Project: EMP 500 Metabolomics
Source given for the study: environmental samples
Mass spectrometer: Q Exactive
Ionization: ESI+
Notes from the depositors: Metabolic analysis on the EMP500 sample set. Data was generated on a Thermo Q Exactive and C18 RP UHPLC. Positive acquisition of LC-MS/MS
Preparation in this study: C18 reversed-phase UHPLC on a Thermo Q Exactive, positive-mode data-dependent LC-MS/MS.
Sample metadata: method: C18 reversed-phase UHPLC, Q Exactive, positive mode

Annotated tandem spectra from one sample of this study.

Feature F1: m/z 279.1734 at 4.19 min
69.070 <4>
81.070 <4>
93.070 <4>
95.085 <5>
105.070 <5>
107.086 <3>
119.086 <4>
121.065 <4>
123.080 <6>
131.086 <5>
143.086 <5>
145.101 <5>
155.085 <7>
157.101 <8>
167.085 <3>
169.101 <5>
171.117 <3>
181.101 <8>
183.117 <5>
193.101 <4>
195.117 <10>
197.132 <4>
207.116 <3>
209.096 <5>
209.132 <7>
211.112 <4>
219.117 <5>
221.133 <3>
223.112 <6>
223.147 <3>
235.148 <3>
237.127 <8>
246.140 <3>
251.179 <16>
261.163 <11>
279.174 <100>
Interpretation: The ion is C20H23O+. Confidence 0.97.
Peak formulas, by exact mass: m/z 279.174 C20H23O+ precursor | m/z 261.163 C20H21+ (loss of H2O) | m/z 251.179 C19H23+ (loss of CO) | m/z 246.140 C19H18+• | m/z 237.127 C17H17O+ (loss of C3H6) | m/z 235.148 C18H19+ (loss of C2H4O) | m/z 223.147 C17H19+ (loss of C3H4O) | m/z 223.112 C16H15O+ (loss of C4H8) | m/z 221.133 C17H17+ (loss of C3H6O) | m/z 219.117 C17H15+ (loss of C3H8O) | m/z 211.112 C15H15O+ (loss of C5H8) | m/z 209.132 C16H17+ (loss of C4H6O) | m/z 209.096 C15H13O+ (loss of C5H10) | m/z 207.116 C16H15+ (loss of C4H8O) | m/z 197.132 C15H17+ (loss of C5H6O) | m/z 195.117 C15H15+ (loss of C5H8O) | m/z 193.101 C15H13+ (loss of C5H10O) | m/z 183.117 C14H15+ (loss of C6H8O) | m/z 181.101 C14H13+ (loss of C6H10O) | m/z 171.117 C13H15+ | m/z 169.101 C13H13+ | m/z 167.085 C13H11+ | m/z 157.101 C12H13+ | m/z 155.085 C12H11+ | m/z 145.101 C11H13+ | m/z 143.086 C11H11+ | m/z 131.086 C10H11+ | m/z 123.080 C8H11O+ | m/z 121.065 C8H9O+ | m/z 119.086 C9H11+ | m/z 107.086 C8H11+ | m/z 105.070 C8H9+ | m/z 95.085 C7H11+ | m/z 93.070 C7H9+ | m/z 81.070 C6H9+ | m/z 69.070 C5H9+

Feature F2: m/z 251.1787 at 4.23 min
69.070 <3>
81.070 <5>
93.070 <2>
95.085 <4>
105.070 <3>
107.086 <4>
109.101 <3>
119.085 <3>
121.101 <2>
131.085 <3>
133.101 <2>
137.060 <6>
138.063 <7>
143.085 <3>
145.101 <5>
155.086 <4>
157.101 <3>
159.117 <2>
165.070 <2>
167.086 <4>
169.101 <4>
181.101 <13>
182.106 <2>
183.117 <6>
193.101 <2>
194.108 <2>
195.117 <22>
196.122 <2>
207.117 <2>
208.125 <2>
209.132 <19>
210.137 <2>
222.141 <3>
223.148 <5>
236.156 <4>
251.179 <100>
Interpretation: The ion is C19H23+. Confidence 0.94.
Peak formulas, by exact mass: m/z 251.179 C19H23+ precursor | m/z 236.156 C18H20+• | m/z 223.148 C17H19+ (loss of C2H4) | m/z 222.141 C17H18+• | m/z 209.132 C16H17+ (loss of C3H6) | m/z 207.117 C16H15+ (loss of C3H8) | m/z 195.117 C15H15+ (loss of C4H8) | m/z 193.101 C15H13+ (loss of C4H10) | m/z 183.117 C14H15+ (loss of C5H8) | m/z 181.101 C14H13+ (loss of C5H10) | m/z 169.101 C13H13+ (loss of C6H10) | m/z 167.086 C13H11+ (loss of C6H12) | m/z 165.070 C13H9+ (loss of C6H14) | m/z 159.117 C12H15+ (loss of C7H8) | m/z 157.101 C12H13+ (loss of C7H10) | m/z 155.086 C12H11+ (loss of C7H12) | m/z 145.101 C11H13+ | m/z 143.085 C11H11+ | m/z 133.101 C10H13+ | m/z 131.085 C10H11+ | m/z 121.101 C9H13+ | m/z 119.085 C9H11+ | m/z 109.101 C8H13+ | m/z 107.086 C8H11+ | m/z 105.070 C8H9+ | m/z 95.085 C7H11+ | m/z 93.070 C7H9+ | m/z 81.070 C6H9+ | m/z 69.070 C5H9+

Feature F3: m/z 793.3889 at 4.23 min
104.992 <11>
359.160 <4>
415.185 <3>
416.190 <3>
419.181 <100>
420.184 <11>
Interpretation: No confident match or formula.

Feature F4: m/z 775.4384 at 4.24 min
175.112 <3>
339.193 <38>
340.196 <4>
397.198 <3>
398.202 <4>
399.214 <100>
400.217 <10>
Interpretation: The ion is C44H64NaO10+. Confidence 0.90.
Peak formulas, by exact mass: m/z 399.214 C22H32NaO5+ | m/z 339.193 C20H28NaO3+

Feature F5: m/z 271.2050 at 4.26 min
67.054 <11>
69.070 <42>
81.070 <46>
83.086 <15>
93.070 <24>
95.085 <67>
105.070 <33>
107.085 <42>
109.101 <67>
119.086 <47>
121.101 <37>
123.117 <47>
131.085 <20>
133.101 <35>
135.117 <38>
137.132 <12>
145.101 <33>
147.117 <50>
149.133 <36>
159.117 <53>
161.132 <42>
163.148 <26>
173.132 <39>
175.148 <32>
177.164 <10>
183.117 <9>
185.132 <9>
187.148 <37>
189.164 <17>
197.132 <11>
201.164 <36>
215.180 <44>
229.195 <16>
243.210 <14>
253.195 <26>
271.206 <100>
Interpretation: The ion is C19H27O+. Confidence 1.00.
Peak formulas, by exact mass: m/z 271.206 C19H27O+ precursor | m/z 253.195 C19H25+ (loss of H2O) | m/z 243.210 C18H27+ (loss of CO) | m/z 229.195 C17H25+ (loss of C2H2O) | m/z 215.180 C16H23+ (loss of C3H4O) | m/z 201.164 C15H21+ (loss of C4H6O) | m/z 197.132 C15H17+ (loss of C4H10O) | m/z 189.164 C14H21+ (loss of C5H6O) | m/z 187.148 C14H19+ (loss of C5H8O) | m/z 185.132 C14H17+ (loss of C5H10O) | m/z 183.117 C14H15+ (loss of C5H12O) | m/z 177.164 C13H21+ (loss of C6H6O) | m/z 175.148 C13H19+ (loss of C6H8O) | m/z 173.132 C13H17+ (loss of C6H10O) | m/z 163.148 C12H19+ | m/z 161.132 C12H17+ | m/z 159.117 C12H15+ | m/z 149.133 C11H17+ | m/z 147.117 C11H15+ | m/z 145.101 C11H13+ | m/z 137.132 C10H17+ | m/z 135.117 C10H15+ | m/z 133.101 C10H13+ | m/z 131.085 C10H11+ | m/z 123.117 C9H15+ | m/z 121.101 C9H13+ | m/z 119.086 C9H11+ | m/z 109.101 C8H13+ | m/z 107.085 C8H11+ | m/z 105.070 C8H9+ | m/z 95.085 C7H11+ | m/z 93.070 C7H9+ | m/z 83.086 C6H11+ | m/z 81.070 C6H9+ | m/z 69.070 C5H9+ | m/z 67.054 C5H7+

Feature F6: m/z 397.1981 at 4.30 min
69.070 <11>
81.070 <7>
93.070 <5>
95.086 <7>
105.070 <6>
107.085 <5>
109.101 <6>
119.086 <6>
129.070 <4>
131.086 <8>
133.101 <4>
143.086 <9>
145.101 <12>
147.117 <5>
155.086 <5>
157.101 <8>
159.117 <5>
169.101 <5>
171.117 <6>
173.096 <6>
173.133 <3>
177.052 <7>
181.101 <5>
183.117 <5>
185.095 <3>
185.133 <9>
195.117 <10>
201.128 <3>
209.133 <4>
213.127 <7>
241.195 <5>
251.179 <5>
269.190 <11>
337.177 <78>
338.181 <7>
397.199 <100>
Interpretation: The ion is C22H30NaO5+. Confidence 1.00.
Peak formulas, by exact mass: m/z 397.199 C22H30NaO5+ precursor | m/z 337.177 C20H26NaO3+ (loss of C2H4O2) | m/z 269.190 C19H25O+ | m/z 251.179 C19H23+ | m/z 241.195 C18H25+ | m/z 213.127 C15H17O+ | m/z 209.133 C16H17+ | m/z 195.117 C15H15+ | m/z 185.133 C14H17+ | m/z 185.095 C13H13O+ | m/z 183.117 C14H15+ | m/z 181.101 C14H13+ | m/z 177.052 C8H10NaO3+ | m/z 173.096 C12H13O+ | m/z 171.117 C13H15+ | m/z 169.101 C13H13+ | m/z 159.117 C12H15+ | m/z 157.101 C12H13+ | m/z 155.086 C12H11+ | m/z 147.117 C11H15+ | m/z 145.101 C11H13+ | m/z 143.086 C11H11+ | m/z 133.101 C10H13+ | m/z 131.086 C10H11+ | m/z 129.070 C10H9+ | m/z 119.086 C9H11+ | m/z 109.101 C8H13+ | m/z 107.085 C8H11+ | m/z 105.070 C8H9+ | m/z 95.086 C7H11+ | m/z 93.070 C7H9+ | m/z 81.070 C6H9+ | m/z 69.070 C5H9+

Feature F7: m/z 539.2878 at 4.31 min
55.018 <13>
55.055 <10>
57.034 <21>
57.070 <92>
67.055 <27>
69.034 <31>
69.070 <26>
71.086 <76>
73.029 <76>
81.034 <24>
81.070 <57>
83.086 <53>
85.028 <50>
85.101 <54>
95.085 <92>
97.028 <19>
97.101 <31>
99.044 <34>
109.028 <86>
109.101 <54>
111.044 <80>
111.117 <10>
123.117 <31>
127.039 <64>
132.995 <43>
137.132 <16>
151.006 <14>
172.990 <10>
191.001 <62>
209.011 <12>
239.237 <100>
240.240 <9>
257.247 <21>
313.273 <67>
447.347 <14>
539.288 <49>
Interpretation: The ion is C25H47O10S+. Another ion of the same compound would help confirm this. Confidence 0.94.
Peak formulas, by exact mass: m/z 539.288 C25H47O10S+ precursor | m/z 313.273 C19H37O3+ | m/z 257.247 C16H33O2+ | m/z 239.237 C16H31O+ | m/z 209.011 C6H9O6S+ | m/z 191.001 C6H7O5S+ | m/z 172.990 C6H5O4S+ | m/z 151.006 C4H7O4S+ | m/z 137.132 C10H17+ | m/z 132.995 C4H5O3S+ | m/z 127.039 C6H7O3+ | m/z 123.117 C9H15+ | m/z 111.117 C8H15+ | m/z 111.044 C6H7O2+ | m/z 109.101 C8H13+ | m/z 109.028 C6H5O2+ | m/z 99.044 C5H7O2+ | m/z 97.101 C7H13+ | m/z 97.028 C5H5O2+ | m/z 95.085 C7H11+ | m/z 85.101 C6H13+ | m/z 85.028 C4H5O2+ | m/z 83.086 C6H11+ | m/z 81.070 C6H9+ | m/z 81.034 C5H5O+ | m/z 73.029 C3H5O2+ | m/z 71.086 C5H11+ | m/z 69.070 C5H9+ | m/z 69.034 C4H5O+ | m/z 67.055 C5H7+ | m/z 57.070 C4H9+ | m/z 57.034 C3H5O+ | m/z 55.055 C4H7+ | m/z 55.018 C3H3O+

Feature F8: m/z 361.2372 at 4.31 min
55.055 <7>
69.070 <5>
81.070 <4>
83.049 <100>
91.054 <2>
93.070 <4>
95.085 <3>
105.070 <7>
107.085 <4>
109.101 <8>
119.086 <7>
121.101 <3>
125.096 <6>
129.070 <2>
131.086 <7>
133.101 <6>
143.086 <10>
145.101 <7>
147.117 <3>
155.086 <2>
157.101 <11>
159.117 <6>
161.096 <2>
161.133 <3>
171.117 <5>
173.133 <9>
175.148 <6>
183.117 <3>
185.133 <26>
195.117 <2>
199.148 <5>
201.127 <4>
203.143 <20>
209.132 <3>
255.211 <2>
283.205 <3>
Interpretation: Level 3: related to the [M+H]+ ion of Stenbolone acetate, CC(=O)OC1CCC2C3CCC4CC(=O)C(C)=CC4(C)C3CCC12C, with +O (+15.9949 Da). 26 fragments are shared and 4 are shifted. That gives C22H32O4 ([M+H]+). The link is tentative.
Peak formulas, by exact mass: m/z 283.205 C20H27O+ (loss of C2H6O3) | m/z 203.143 C14H19O+ | m/z 201.127 C14H17O+ | m/z 185.133 C14H17+ | m/z 173.133 C13H17+ | m/z 171.117 C13H15+ | m/z 161.133 C12H17+ | m/z 161.096 C11H13O+ | m/z 159.117 C12H15+ | m/z 157.101 C12H13+ | m/z 147.117 C11H15+ | m/z 145.101 C11H13+ | m/z 143.086 C11H11+ | m/z 133.101 C10H13+ | m/z 131.086 C10H11+ | m/z 125.096 C8H13O+ | m/z 121.101 C9H13+ | m/z 119.086 C9H11+ | m/z 109.101 C8H13+ | m/z 107.085 C8H11+ | m/z 105.070 C8H9+ | m/z 95.085 C7H11+ | m/z 93.070 C7H9+ | m/z 91.054 C7H7+ | m/z 83.049 C5H7O+ | m/z 81.070 C6H9+ | m/z 69.070 C5H9+ | m/z 55.055 C4H7+

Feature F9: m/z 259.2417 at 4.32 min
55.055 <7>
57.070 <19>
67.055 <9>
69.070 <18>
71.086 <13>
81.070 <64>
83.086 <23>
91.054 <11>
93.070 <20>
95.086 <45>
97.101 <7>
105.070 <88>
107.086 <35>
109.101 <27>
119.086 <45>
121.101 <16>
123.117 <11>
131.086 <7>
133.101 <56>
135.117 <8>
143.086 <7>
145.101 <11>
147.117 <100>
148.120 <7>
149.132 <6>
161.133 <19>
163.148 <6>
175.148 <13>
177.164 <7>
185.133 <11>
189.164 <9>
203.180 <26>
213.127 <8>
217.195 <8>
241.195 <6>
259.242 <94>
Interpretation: The ion is C19H31+. Confidence 1.00.
Peak formulas, by exact mass: m/z 259.242 C19H31+ precursor | m/z 217.195 C16H25+ (loss of C3H6) | m/z 203.180 C15H23+ (loss of C4H8) | m/z 189.164 C14H21+ (loss of C5H10) | m/z 177.164 C13H21+ (loss of C6H10) | m/z 175.148 C13H19+ (loss of C6H12) | m/z 163.148 C12H19+ (loss of C7H12) | m/z 161.133 C12H17+ (loss of C7H14) | m/z 149.132 C11H17+ | m/z 147.117 C11H15+ | m/z 145.101 C11H13+ | m/z 135.117 C10H15+ | m/z 133.101 C10H13+ | m/z 131.086 C10H11+ | m/z 123.117 C9H15+ | m/z 121.101 C9H13+ | m/z 119.086 C9H11+ | m/z 109.101 C8H13+ | m/z 107.086 C8H11+ | m/z 105.070 C8H9+ | m/z 97.101 C7H13+ | m/z 95.086 C7H11+ | m/z 93.070 C7H9+ | m/z 91.054 C7H7+ | m/z 83.086 C6H11+ | m/z 81.070 C6H9+ | m/z 71.086 C5H11+ | m/z 69.070 C5H9+ | m/z 67.055 C5H7+ | m/z 57.070 C4H9+ | m/z 55.055 C4H7+

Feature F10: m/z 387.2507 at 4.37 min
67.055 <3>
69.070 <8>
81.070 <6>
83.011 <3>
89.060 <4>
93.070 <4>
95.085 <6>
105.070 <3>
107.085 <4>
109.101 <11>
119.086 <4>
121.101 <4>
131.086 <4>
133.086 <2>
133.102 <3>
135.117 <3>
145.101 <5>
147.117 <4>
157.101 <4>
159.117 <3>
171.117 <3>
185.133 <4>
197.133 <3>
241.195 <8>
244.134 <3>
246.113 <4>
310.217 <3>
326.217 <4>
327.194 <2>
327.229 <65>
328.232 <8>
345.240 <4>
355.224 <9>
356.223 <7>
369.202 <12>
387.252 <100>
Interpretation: Likely formula C22H36O4 ([M+Na]+, ion C22H36NaO4+). Confidence 0.95.
Peak formulas, by exact mass: m/z 387.252 C22H36NaO4+ precursor | m/z 355.224 C21H32NaO3+ (loss of CH4O) | m/z 345.240 C20H34NaO3+ (loss of C2H2O) | m/z 327.229 C20H32NaO2+ (loss of C2H4O2) | m/z 241.195 C18H25+ | m/z 197.133 C15H17+ | m/z 185.133 C14H17+ | m/z 171.117 C13H15+ | m/z 159.117 C12H15+ | m/z 157.101 C12H13+ | m/z 147.117 C11H15+ | m/z 145.101 C11H13+ | m/z 133.102 C10H13+ | m/z 131.086 C10H11+ | m/z 121.101 C9H13+ | m/z 119.086 C9H11+ | m/z 109.101 C8H13+ | m/z 107.085 C8H11+ | m/z 105.070 C8H9+ | m/z 95.085 C7H11+ | m/z 93.070 C7H9+ | m/z 83.011 C2H4NaO2+ | m/z 81.070 C6H9+ | m/z 69.070 C5H9+ | m/z 67.055 C5H7+

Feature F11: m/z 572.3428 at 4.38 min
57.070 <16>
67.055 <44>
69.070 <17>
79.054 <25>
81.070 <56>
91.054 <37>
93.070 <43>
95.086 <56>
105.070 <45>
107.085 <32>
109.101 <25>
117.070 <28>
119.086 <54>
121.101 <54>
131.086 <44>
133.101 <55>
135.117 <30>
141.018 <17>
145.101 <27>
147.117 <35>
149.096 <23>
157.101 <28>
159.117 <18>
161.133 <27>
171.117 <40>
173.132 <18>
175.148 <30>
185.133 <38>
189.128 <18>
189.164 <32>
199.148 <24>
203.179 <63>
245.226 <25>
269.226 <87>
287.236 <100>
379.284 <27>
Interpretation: Likely formula C29H46O10 ([M+NH4]+, ion C29H50NO10+). Confidence 0.98.
Peak formulas, by exact mass: m/z 379.284 C23H39O4+ | m/z 287.236 C20H31O+ | m/z 269.226 C20H29+ | m/z 245.226 C18H29+ | m/z 203.179 C15H23+ | m/z 199.148 C15H19+ | m/z 189.164 C14H21+ | m/z 189.128 C13H17O+ | m/z 185.133 C14H17+ | m/z 175.148 C13H19+ | m/z 173.132 C13H17+ | m/z 171.117 C13H15+ | m/z 161.133 C12H17+ | m/z 159.117 C12H15+ | m/z 157.101 C12H13+ | m/z 149.096 C10H13O+ | m/z 147.117 C11H15+ | m/z 145.101 C11H13+ | m/z 141.018 C6H5O4+ | m/z 135.117 C10H15+ | m/z 133.101 C10H13+ | m/z 131.086 C10H11+ | m/z 121.101 C9H13+ | m/z 119.086 C9H11+ | m/z 117.070 C9H9+ | m/z 109.101 C8H13+ | m/z 107.085 C8H11+ | m/z 105.070 C8H9+ | m/z 95.086 C7H11+ | m/z 93.070 C7H9+ | m/z 91.054 C7H7+ | m/z 81.070 C6H9+ | m/z 79.054 C6H7+ | m/z 69.070 C5H9+ | m/z 67.055 C5H7+ | m/z 57.070 C4H9+

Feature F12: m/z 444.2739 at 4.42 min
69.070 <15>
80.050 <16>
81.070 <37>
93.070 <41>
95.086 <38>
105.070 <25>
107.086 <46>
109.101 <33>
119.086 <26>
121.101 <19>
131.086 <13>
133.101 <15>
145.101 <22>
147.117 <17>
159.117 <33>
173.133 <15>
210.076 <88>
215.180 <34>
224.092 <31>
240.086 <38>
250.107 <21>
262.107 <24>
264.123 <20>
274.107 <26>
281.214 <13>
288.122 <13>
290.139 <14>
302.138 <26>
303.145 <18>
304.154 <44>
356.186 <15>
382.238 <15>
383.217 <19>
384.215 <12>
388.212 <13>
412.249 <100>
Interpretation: The ion is C26H38NO5+. Confidence 0.95.
Peak formulas, by exact mass: m/z 412.249 C25H34NO4+ (loss of CH4O) | m/z 388.212 C22H30NO5+ (loss of C4H8) | m/z 384.215 C23H30NO4+ (loss of C3H8O) | m/z 382.238 C24H32NO3+ (loss of C2H6O2) | m/z 356.186 C21H26NO4+ (loss of C5H12O) | m/z 304.154 C17H22NO4+ | m/z 303.145 C17H21NO4+• | m/z 302.138 C17H20NO4+ | m/z 290.139 C16H20NO4+ | m/z 288.122 C16H18NO4+ | m/z 281.214 C20H27N+• | m/z 274.107 C15H16NO4+ | m/z 264.123 C14H18NO4+ | m/z 262.107 C14H16NO4+ | m/z 250.107 C13H16NO4+ | m/z 240.086 C11H14NO5+ | m/z 224.092 C11H14NO4+ | m/z 215.180 C16H23+ | m/z 210.076 C10H12NO4+ | m/z 173.133 C13H17+ | m/z 159.117 C12H15+ | m/z 147.117 C11H15+ | m/z 145.101 C11H13+ | m/z 133.101 C10H13+ | m/z 131.086 C10H11+ | m/z 121.101 C9H13+ | m/z 119.086 C9H11+ | m/z 109.101 C8H13+ | m/z 107.086 C8H11+ | m/z 105.070 C8H9+ | m/z 95.086 C7H11+ | m/z 93.070 C7H9+ | m/z 81.070 C6H9+ | m/z 80.050 C5H6N+ | m/z 69.070 C5H9+

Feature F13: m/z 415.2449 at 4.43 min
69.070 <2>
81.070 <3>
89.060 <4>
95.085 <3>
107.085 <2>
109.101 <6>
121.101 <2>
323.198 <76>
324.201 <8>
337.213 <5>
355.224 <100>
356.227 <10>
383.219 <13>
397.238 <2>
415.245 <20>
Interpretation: Likely formula C23H36O5 ([M+Na]+, ion C23H36NaO5+). Confidence 0.97.
Peak formulas, by exact mass: m/z 415.245 C23H36NaO5+ precursor | m/z 383.219 C22H32NaO4+ (loss of CH4O) | m/z 355.224 C21H32NaO3+ (loss of C2H4O2) | m/z 337.213 C21H30NaO2+ (loss of C2H6O3) | m/z 323.198 C20H28NaO2+ (loss of C3H8O3) | m/z 109.101 C8H13+

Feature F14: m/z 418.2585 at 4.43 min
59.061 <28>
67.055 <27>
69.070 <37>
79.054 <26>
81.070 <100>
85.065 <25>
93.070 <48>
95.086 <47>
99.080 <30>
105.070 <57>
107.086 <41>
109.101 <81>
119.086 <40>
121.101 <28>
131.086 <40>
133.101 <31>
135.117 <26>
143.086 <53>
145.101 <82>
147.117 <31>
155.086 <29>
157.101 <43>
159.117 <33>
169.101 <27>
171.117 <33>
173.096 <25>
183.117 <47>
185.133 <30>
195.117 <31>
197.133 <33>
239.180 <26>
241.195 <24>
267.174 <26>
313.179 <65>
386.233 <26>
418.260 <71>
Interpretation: The ion is C24H36NO5+. Confidence 1.00.
Peak formulas, by exact mass: m/z 418.260 C24H36NO5+ precursor | m/z 386.233 C23H32NO4+ (loss of CH4O) | m/z 313.179 C20H25O3+ | m/z 267.174 C19H23O+ | m/z 241.195 C18H25+ | m/z 239.180 C18H23+ | m/z 197.133 C15H17+ | m/z 195.117 C15H15+ | m/z 185.133 C14H17+ | m/z 183.117 C14H15+ | m/z 173.096 C12H13O+ | m/z 171.117 C13H15+ | m/z 169.101 C13H13+ | m/z 159.117 C12H15+ | m/z 157.101 C12H13+ | m/z 155.086 C12H11+ | m/z 147.117 C11H15+ | m/z 145.101 C11H13+ | m/z 143.086 C11H11+ | m/z 135.117 C10H15+ | m/z 133.101 C10H13+ | m/z 131.086 C10H11+ | m/z 121.101 C9H13+ | m/z 119.086 C9H11+ | m/z 109.101 C8H13+ | m/z 107.086 C8H11+ | m/z 105.070 C8H9+ | m/z 99.080 C6H11O+ | m/z 95.086 C7H11+ | m/z 93.070 C7H9+ | m/z 85.065 C5H9O+ | m/z 81.070 C6H9+ | m/z 79.054 C6H7+ | m/z 69.070 C5H9+ | m/z 67.055 C5H7+

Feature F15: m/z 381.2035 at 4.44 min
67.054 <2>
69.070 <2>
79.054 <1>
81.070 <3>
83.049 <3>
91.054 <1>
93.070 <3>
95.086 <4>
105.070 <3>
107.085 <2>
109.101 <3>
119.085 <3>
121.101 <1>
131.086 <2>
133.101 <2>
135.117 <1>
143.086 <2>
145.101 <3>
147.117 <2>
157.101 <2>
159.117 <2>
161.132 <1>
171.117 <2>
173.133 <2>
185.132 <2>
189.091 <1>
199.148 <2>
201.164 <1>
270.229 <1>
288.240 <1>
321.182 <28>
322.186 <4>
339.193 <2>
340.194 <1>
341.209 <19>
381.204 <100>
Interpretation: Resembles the [M+Na]+ spectrum of 6-acetyloxy-7-ethenyl-1,4a,7-trimethyl-3,4,4b,5,6,8,10,10a-octahydro-2H-phenanthrene-1-carboxylic acid (C=CC1(C)CC2=CCC3C(C)(C(=O)O)CCCC3(C)C2CC1OC(C)=O, m/z 383.2193); the precursor differs by -H2. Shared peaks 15, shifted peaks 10. So [M+Na]+ of C22H30O4. The link is tentative.
Peak formulas, by exact mass: m/z 381.204 C22H30NaO4+ precursor | m/z 339.193 C20H28NaO3+ (loss of C2H2O) | m/z 321.182 C20H26NaO2+ (loss of C2H4O2) | m/z 199.148 C15H19+ | m/z 185.132 C14H17+ | m/z 173.133 C13H17+ | m/z 171.117 C13H15+ | m/z 161.132 C12H17+ | m/z 159.117 C12H15+ | m/z 157.101 C12H13+ | m/z 147.117 C11H15+ | m/z 145.101 C11H13+ | m/z 143.086 C11H11+ | m/z 135.117 C10H15+ | m/z 133.101 C10H13+ | m/z 131.086 C10H11+ | m/z 121.101 C9H13+ | m/z 119.085 C9H11+ | m/z 109.101 C8H13+ | m/z 107.085 C8H11+ | m/z 105.070 C8H9+ | m/z 95.086 C7H11+ | m/z 93.070 C7H9+ | m/z 91.054 C7H7+ | m/z 81.070 C6H9+ | m/z 79.054 C6H7+

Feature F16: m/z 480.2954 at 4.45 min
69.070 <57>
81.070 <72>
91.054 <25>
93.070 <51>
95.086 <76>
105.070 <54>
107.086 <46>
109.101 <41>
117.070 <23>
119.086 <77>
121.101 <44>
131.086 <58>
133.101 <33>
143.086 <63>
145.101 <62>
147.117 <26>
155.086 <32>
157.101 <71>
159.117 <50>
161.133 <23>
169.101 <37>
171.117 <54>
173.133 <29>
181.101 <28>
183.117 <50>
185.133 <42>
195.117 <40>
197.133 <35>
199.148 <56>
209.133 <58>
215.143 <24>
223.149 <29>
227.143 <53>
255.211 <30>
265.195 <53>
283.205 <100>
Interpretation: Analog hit: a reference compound | CC(=O)OC1C(O)C2C(C)C3=CC(=O)OC3(O)CC2C2(C)CCCC(C)(CO)C12 | [M+NH4]+ | delta +54.0470 | +C4H6. (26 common, 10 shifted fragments) Likely C26H38O7, observed as [M+NH4]+. Treat the relationship as a lead only.
Peak formulas, by exact mass: m/z 227.143 C16H19O+ | m/z 223.149 C17H19+ | m/z 215.143 C15H19O+ | m/z 209.133 C16H17+ | m/z 199.148 C15H19+ | m/z 197.133 C15H17+ | m/z 195.117 C15H15+ | m/z 185.133 C14H17+ | m/z 183.117 C14H15+ | m/z 181.101 C14H13+ | m/z 173.133 C13H17+ | m/z 171.117 C13H15+ | m/z 169.101 C13H13+ | m/z 161.133 C12H17+ | m/z 159.117 C12H15+ | m/z 157.101 C12H13+ | m/z 155.086 C12H11+ | m/z 147.117 C11H15+ | m/z 145.101 C11H13+ | m/z 143.086 C11H11+ | m/z 133.101 C10H13+ | m/z 131.086 C10H11+ | m/z 121.101 C9H13+ | m/z 119.086 C9H11+ | m/z 117.070 C9H9+ | m/z 109.101 C8H13+ | m/z 107.086 C8H11+ | m/z 105.070 C8H9+ | m/z 95.086 C7H11+ | m/z 93.070 C7H9+ | m/z 91.054 C7H7+ | m/z 81.070 C6H9+ | m/z 69.070 C5H9+

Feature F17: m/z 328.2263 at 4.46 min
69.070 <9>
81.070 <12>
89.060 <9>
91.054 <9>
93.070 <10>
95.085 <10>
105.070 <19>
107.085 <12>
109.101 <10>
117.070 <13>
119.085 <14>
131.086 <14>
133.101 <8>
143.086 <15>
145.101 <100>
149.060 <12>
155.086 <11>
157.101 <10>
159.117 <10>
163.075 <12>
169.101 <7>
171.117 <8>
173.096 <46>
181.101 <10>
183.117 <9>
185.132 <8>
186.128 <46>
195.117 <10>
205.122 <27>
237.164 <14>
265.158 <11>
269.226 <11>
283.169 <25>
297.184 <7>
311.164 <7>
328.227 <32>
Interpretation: The ion is C21H30NO2+. Confidence 0.99.
Peak formulas, by exact mass: m/z 328.227 C21H30NO2+ precursor | m/z 297.184 C20H25O2+ (loss of CH5N) | m/z 283.169 C19H23O2+ (loss of C2H7N) | m/z 269.226 C20H29+ (loss of CHNO2) | m/z 265.158 C19H21O+ (loss of C2H9NO) | m/z 237.164 C18H21+ (loss of C3H9NO2) | m/z 205.122 C13H17O2+ | m/z 195.117 C15H15+ | m/z 186.128 C13H16N+ | m/z 185.132 C14H17+ | m/z 183.117 C14H15+ | m/z 181.101 C14H13+ | m/z 173.096 C12H13O+ | m/z 171.117 C13H15+ | m/z 169.101 C13H13+ | m/z 163.075 C10H11O2+ | m/z 159.117 C12H15+ | m/z 157.101 C12H13+ | m/z 155.086 C12H11+ | m/z 149.060 C9H9O2+ | m/z 145.101 C11H13+ | m/z 143.086 C11H11+ | m/z 133.101 C10H13+ | m/z 131.086 C10H11+ | m/z 119.085 C9H11+ | m/z 117.070 C9H9+ | m/z 109.101 C8H13+ | m/z 107.085 C8H11+ | m/z 105.070 C8H9+ | m/z 95.085 C7H11+ | m/z 93.070 C7H9+ | m/z 91.054 C7H7+ | m/z 81.070 C6H9+ | m/z 69.070 C5H9+

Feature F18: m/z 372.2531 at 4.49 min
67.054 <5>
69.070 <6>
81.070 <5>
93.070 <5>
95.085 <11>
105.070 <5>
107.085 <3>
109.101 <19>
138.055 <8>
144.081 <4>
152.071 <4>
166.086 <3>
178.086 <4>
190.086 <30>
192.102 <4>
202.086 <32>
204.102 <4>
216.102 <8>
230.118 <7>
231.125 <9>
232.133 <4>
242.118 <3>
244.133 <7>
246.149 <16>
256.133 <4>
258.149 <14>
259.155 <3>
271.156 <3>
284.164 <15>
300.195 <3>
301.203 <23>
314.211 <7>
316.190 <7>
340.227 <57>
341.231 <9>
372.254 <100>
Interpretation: Likely formula C23H33NO3 ([M+H]+, ion C23H34NO3+). Confidence 0.93.
Peak formulas, by exact mass: m/z 372.254 C23H34NO3+ precursor | m/z 340.227 C22H30NO2+ (loss of CH4O) | m/z 316.190 C19H26NO3+ (loss of C4H8) | m/z 314.211 C20H28NO2+ (loss of C3H6O) | m/z 301.203 C19H27NO2+• | m/z 300.195 C19H26NO2+ (loss of C4H8O) | m/z 284.164 C18H22NO2+ (loss of C5H12O) | m/z 258.149 C16H20NO2+ | m/z 256.133 C16H18NO2+ | m/z 246.149 C15H20NO2+ | m/z 244.133 C15H18NO2+ | m/z 242.118 C15H16NO2+ | m/z 232.133 C14H18NO2+ | m/z 231.125 C14H17NO2+• | m/z 230.118 C14H16NO2+ | m/z 216.102 C13H14NO2+ | m/z 204.102 C12H14NO2+ | m/z 202.086 C12H12NO2+ | m/z 192.102 C11H14NO2+ | m/z 190.086 C11H12NO2+ | m/z 178.086 C10H12NO2+ | m/z 166.086 C9H12NO2+ | m/z 152.071 C8H10NO2+ | m/z 144.081 C10H10N+ | m/z 138.055 C7H8NO2+ | m/z 109.101 C8H13+ | m/z 107.085 C8H11+ | m/z 105.070 C8H9+ | m/z 95.085 C7H11+ | m/z 93.070 C7H9+ | m/z 81.070 C6H9+ | m/z 69.070 C5H9+ | m/z 67.054 C5H7+
